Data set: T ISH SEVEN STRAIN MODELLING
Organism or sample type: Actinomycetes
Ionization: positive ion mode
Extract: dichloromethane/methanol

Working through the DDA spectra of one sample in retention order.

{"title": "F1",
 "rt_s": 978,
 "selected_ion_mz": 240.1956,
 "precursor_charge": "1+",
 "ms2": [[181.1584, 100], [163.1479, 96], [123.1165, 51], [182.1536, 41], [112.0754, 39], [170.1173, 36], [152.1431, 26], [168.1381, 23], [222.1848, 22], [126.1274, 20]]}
The ion is C14H26NO2+.
Peak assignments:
  112.0754 C6H10NO+
  123.1165 C9H15+
  126.1274 C8H16N+
  152.1431 C10H18N+ (loss of C4H8O2)
  163.1479 C12H19+ (loss of C2H7NO2)
  168.1381 C10H18NO+ (loss of C4H8O)
  170.1173 C9H16NO2+ (loss of C5H10)
  181.1584 C12H21O+ (loss of C2H5NO)
  182.1536 C11H20NO+ (loss of C3H6O)
  222.1848 C14H24NO+ (loss of H2O)

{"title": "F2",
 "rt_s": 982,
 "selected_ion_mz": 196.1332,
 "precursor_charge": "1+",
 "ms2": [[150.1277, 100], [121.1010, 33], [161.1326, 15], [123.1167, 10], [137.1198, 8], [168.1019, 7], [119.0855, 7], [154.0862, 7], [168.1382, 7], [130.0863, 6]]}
The ion is C11H18NO2+.
Peak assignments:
  119.0855 C9H11+ (loss of C2H7NO2)
  121.1010 C9H13+ (loss of C2H5NO2)
  123.1167 C9H15+ (loss of C2H3NO2)
  130.0863 C6H12NO2+ (loss of C5H6)
  150.1277 C10H16N+ (loss of CH2O2)
  154.0862 C8H12NO2+ (loss of C3H6)
  168.1019 C9H14NO2+ (loss of C2H4)
  168.1382 C10H18NO+ (loss of CO)

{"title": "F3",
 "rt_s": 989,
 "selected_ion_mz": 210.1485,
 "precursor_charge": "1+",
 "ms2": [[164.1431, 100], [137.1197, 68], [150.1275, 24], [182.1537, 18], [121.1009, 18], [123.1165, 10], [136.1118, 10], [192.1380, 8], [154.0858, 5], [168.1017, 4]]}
Ion C12H20NO2+, likely [M+H]+ of C12H19NO2; structure open. Class: Carboxylic acids and derivatives.
Peak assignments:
  121.1009 C9H13+ (loss of C3H7NO2)
  123.1165 C9H15+ (loss of C3H5NO2)
  136.1118 C9H14N+ (loss of C3H6O2)
  150.1275 C10H16N+ (loss of C2H4O2)
  154.0858 C8H12NO2+ (loss of C4H8)
  164.1431 C11H18N+ (loss of CH2O2)
  182.1537 C11H20NO+ (loss of CO)
  192.1380 C12H18NO+ (loss of H2O)

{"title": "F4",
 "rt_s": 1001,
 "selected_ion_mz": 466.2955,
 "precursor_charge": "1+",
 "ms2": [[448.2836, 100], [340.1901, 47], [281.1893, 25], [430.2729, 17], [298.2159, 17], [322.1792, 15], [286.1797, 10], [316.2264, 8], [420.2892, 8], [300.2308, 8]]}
The ion is C29H40NO4+.
Peak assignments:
  281.1893 C20H25O+
  286.1797 C18H24NO2+
  298.2159 C20H28NO+
  300.2308 C20H30NO+
  316.2264 C20H30NO2+
  322.1792 C21H24NO2+
  340.1901 C21H26NO3+
  420.2892 C28H38NO2+ (loss of CH2O2)
  430.2729 C29H36NO2+ (loss of 2 H2O)
  448.2836 C29H38NO3+ (loss of H2O)

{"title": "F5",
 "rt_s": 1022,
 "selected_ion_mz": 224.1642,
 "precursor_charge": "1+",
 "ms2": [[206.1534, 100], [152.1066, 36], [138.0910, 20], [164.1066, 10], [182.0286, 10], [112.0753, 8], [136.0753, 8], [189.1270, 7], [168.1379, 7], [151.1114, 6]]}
Ion C13H22NO2+, likely [M+H]+ of C13H21NO2; structure open.
Peak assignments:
  112.0753 C6H10NO+
  136.0753 C8H10NO+ (loss of C5H12O)
  138.0910 C8H12NO+ (loss of C5H10O)
  151.1114 C10H15O+ (loss of C3H7NO)
  152.1066 C9H14NO+ (loss of C4H8O)
  164.1066 C10H14NO+ (loss of C3H8O)
  168.1379 C10H18NO+ (loss of C3H4O)
  189.1270 C13H17O+ (loss of H2O + NH3)
  206.1534 C13H20NO+ (loss of H2O)

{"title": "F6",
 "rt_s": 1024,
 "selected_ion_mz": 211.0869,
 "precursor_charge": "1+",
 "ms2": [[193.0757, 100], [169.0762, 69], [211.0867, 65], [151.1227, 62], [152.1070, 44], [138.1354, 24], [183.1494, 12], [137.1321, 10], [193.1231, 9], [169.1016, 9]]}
Ion C13H11N2O+, likely [M+H]+ of C13H10N2O; structure open.
Peak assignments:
  169.0762 C11H9N2+ (loss of C2H2O)
  193.0757 C13H9N2+ (loss of H2O)
  211.0867 precursor
Candidates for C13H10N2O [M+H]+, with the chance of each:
  1-acetyl beta carboline, CC(=O)c1nccc2c1[nH]c1ccccc12: 0.43
  not listed: 0.57

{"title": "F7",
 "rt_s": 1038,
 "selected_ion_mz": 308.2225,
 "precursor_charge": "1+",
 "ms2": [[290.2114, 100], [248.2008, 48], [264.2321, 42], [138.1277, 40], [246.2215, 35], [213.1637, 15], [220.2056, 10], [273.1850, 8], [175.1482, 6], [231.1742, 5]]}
The ion is C18H30NO3+.
Peak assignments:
  138.1277 C9H16N+
  175.1482 C13H19+
  213.1637 C16H21+ (loss of C2H9NO3)
  220.2056 C15H26N+ (loss of C3H4O3)
  231.1742 C16H23O+ (loss of C2H7NO2)
  246.2215 C17H28N+ (loss of CH2O3)
  248.2008 C16H26NO+ (loss of C2H4O2)
  264.2321 C17H30NO+ (loss of CO2)
  273.1850 C18H25O2+ (loss of H2O + NH3)
  290.2114 C18H28NO2+ (loss of H2O)

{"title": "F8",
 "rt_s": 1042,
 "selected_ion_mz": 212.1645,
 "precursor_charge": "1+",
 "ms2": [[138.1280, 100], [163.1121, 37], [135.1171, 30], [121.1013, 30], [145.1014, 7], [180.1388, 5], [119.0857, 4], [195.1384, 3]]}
The ion is C12H22NO2+.
Peak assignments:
  119.0857 C9H11+ (loss of C3H11NO2)
  121.1013 C9H13+ (loss of C3H9NO2)
  135.1171 C10H15+ (loss of C2H7NO2)
  138.1280 C9H16N+ (loss of C3H6O2)
  145.1014 C11H13+ (loss of CH9NO2)
  163.1121 C11H15O+ (loss of CH7NO)
  180.1388 C11H18NO+ (loss of CH4O)

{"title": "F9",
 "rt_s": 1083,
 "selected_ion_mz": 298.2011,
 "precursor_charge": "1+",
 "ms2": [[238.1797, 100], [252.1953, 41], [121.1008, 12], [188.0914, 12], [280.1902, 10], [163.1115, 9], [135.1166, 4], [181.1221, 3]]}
Ion C16H28NO4+, likely [M+H]+ of C16H27NO4; structure open. Class: Carboxylic acids and derivatives.
Peak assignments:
  121.1008 C9H13+
  163.1115 C11H15O+
  188.0914 C8H14NO4+
  238.1797 C14H24NO2+ (loss of C2H4O2)
  252.1953 C15H26NO2+ (loss of CH2O2)
  280.1902 C16H26NO3+ (loss of H2O)
Candidates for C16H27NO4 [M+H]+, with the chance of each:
  CCCC=CC=CCC(CC(=O)O)NC(C(=O)O)C(C)C (in silico): 0.11
  not listed: 0.89

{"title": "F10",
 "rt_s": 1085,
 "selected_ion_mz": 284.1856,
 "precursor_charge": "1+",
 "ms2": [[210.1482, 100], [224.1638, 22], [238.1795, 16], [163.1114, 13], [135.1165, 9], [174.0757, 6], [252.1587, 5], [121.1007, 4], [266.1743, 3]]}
The ion is C15H26NO4+.
Peak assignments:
  135.1165 C10H15+
  163.1114 C11H15O+
  174.0757 C7H12NO4+
  210.1482 C12H20NO2+ (loss of C3H6O2)
  224.1638 C13H22NO2+ (loss of C2H4O2)
  238.1795 C14H24NO2+ (loss of CH2O2)
  252.1587 C14H22NO3+ (loss of CH4O)

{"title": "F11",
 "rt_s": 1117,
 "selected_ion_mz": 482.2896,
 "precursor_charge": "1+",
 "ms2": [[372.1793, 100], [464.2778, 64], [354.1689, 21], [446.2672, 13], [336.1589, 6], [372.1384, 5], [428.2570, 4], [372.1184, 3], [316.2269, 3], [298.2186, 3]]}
The ion is C29H40NO5+.
Peak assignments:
  336.1589 C21H22NO3+
  354.1689 C21H24NO4+
  372.1793 C21H26NO5+
  446.2672 C29H36NO3+ (loss of 2 H2O)
  464.2778 C29H38NO4+ (loss of H2O)

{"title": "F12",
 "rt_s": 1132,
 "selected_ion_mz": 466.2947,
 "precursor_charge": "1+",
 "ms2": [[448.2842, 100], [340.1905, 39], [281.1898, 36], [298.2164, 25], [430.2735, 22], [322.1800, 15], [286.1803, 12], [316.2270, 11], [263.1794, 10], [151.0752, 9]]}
The ion is C29H40NO4+.
Peak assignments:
  151.0752 C9H11O2+
  263.1794 C20H23+
  281.1898 C20H25O+
  286.1803 C18H24NO2+
  298.2164 C20H28NO+
  316.2270 C20H30NO2+
  322.1800 C21H24NO2+
  340.1905 C21H26NO3+
  430.2735 C29H36NO2+ (loss of 2 H2O)
  448.2842 C29H38NO3+ (loss of H2O)

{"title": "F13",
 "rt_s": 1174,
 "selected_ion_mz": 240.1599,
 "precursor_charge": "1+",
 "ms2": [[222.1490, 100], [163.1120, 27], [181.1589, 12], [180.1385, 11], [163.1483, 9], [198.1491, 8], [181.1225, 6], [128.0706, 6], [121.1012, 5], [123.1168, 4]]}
Ion C13H22NO3+, likely [M+H]+ of C13H21NO3; structure open.
Peak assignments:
  121.1012 C9H13+
  123.1168 C9H15+
  128.0706 C6H10NO2+
  163.1120 C11H15O+ (loss of C2H7NO2)
  163.1483 C12H19+ (loss of CH3NO3)
  180.1385 C11H18NO+ (loss of C2H4O2)
  181.1225 C11H17O2+ (loss of C2H5NO)
  181.1589 C12H21O+ (loss of CHNO2)
  198.1491 C11H20NO2+ (loss of C2H2O)
  222.1490 C13H20NO2+ (loss of H2O)
Candidates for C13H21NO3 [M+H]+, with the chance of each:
  3-acetamidoundeca-5,7-dienoic acid, CCCC=CC=CCC(CC(=O)O)NC(C)=O: 0.40
  10-acetamidobicyclo[6.2.0]decane-9-carboxylic acid, CC(=O)NC1C2CCCCCCC2C1C(=O)O: 0.05
  not listed: 0.55

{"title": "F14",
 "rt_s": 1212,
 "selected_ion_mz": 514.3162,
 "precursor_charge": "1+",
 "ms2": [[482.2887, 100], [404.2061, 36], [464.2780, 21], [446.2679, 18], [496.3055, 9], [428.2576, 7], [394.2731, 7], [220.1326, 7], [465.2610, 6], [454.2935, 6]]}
The ion is C30H44NO6+.
Peak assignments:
  220.1326 C13H18NO2+
  394.2731 C26H36NO2+
  404.2061 C22H30NO6+
  428.2576 C29H34NO2+ (loss of CH10O4)
  446.2679 C29H36NO3+ (loss of CH8O3)
  454.2935 C28H40NO4+ (loss of C2H4O2)
  464.2780 C29H38NO4+ (loss of CH6O2)
  465.2610 C29H37O5+ (loss of CH7NO)
  482.2887 C29H40NO5+ (loss of CH4O)
  496.3055 C30H42NO5+ (loss of H2O)

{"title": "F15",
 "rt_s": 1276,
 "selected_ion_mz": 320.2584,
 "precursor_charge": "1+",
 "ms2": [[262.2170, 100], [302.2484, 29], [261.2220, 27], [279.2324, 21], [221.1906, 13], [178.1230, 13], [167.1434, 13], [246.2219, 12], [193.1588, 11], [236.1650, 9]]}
Ion C20H34NO2+, likely [M+H]+ of C20H33NO2; structure open.
Peak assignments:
  167.1434 C11H19O+
  178.1230 C11H16NO+
  193.1588 C13H21O+
  221.1906 C15H25O+ (loss of C5H9NO)
  236.1650 C14H22NO2+ (loss of C6H12)
  246.2219 C17H28N+ (loss of C3H6O2)
  261.2220 C18H29O+ (loss of C2H5NO)
  262.2170 C17H28NO+ (loss of C3H6O)
  279.2324 C18H31O2+ (loss of C2H3N)
  302.2484 C20H32NO+ (loss of H2O)

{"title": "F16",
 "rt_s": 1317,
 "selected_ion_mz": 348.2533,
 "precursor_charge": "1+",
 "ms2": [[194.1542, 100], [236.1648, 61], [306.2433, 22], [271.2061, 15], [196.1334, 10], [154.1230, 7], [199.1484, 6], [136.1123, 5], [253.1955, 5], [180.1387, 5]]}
The ion is C21H34NO3+.
Peak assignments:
  136.1123 C9H14N+
  154.1230 C9H16NO+
  180.1387 C11H18NO+
  194.1542 C12H20NO+
  196.1334 C11H18NO2+
  199.1484 C15H19+
  236.1648 C14H22NO2+
  253.1955 C19H25+ (loss of C2H9NO3)
  271.2061 C19H27O+ (loss of C2H7NO2)
  306.2433 C19H32NO2+ (loss of C2H2O)

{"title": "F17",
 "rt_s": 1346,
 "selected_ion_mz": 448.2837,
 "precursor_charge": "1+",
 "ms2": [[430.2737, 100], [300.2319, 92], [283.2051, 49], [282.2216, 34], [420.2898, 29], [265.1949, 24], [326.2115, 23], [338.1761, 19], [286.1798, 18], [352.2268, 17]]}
The ion is C29H38NO3+.
Peak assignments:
  265.1949 C20H25+
  282.2216 C20H28N+
  283.2051 C20H27O+
  286.1798 C18H24NO2+
  300.2319 C20H30NO+
  326.2115 C21H28NO2+
  338.1761 C21H24NO3+
  352.2268 C23H30NO2+ (loss of C6H8O)
  420.2898 C28H38NO2+ (loss of CO)
  430.2737 C29H36NO2+ (loss of H2O)

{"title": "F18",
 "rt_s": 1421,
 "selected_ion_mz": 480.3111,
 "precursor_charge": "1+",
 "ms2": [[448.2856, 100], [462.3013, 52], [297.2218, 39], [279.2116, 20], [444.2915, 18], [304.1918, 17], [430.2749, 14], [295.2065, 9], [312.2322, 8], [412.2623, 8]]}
Best ion formula, uncertain: C30H42NO4+.
Peak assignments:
  279.2116 C21H27+
  295.2065 C21H27O+
  297.2218 C21H29O+
  304.1918 C18H26NO3+
  312.2322 C21H30NO+
  412.2623 C29H34NO+ (loss of CH8O3)
  430.2749 C29H36NO2+ (loss of CH6O2)
  444.2915 C30H38NO2+ (loss of 2 H2O)
  448.2856 C29H38NO3+ (loss of CH4O)
  462.3013 C30H40NO3+ (loss of H2O)

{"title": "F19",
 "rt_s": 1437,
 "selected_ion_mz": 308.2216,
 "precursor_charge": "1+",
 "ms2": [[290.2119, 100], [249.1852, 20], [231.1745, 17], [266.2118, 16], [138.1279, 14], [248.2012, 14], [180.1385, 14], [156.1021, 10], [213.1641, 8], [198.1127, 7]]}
Ion C18H30NO3+, likely [M+H]+ of C18H29NO3; structure open.
Peak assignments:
  138.1279 C9H16N+
  156.1021 C8H14NO2+
  180.1385 C11H18NO+
  198.1127 C10H16NO3+
  213.1641 C16H21+ (loss of C2H9NO3)
  231.1745 C16H23O+ (loss of C2H7NO2)
  248.2012 C16H26NO+ (loss of C2H4O2)
  249.1852 C16H25O2+ (loss of C2H5NO)
  266.2118 C16H28NO2+ (loss of C2H2O)
  290.2119 C18H28NO2+ (loss of H2O)

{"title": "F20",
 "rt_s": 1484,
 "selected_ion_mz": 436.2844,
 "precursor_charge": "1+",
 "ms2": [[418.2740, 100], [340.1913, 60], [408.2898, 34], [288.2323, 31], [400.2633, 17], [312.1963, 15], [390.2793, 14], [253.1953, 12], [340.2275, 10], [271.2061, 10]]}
The ion is C28H38NO3+.
Peak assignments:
  253.1953 C19H25+
  271.2061 C19H27O+
  288.2323 C19H30NO+
  312.1963 C20H26NO2+
  340.1913 C21H26NO3+ (loss of C7H12)
  340.2275 C22H30NO2+ (loss of C6H8O)
  390.2793 C27H36NO+ (loss of CH2O2)
  400.2633 C28H34NO+ (loss of 2 H2O)
  408.2898 C27H38NO2+ (loss of CO)
  418.2740 C28H36NO2+ (loss of H2O)
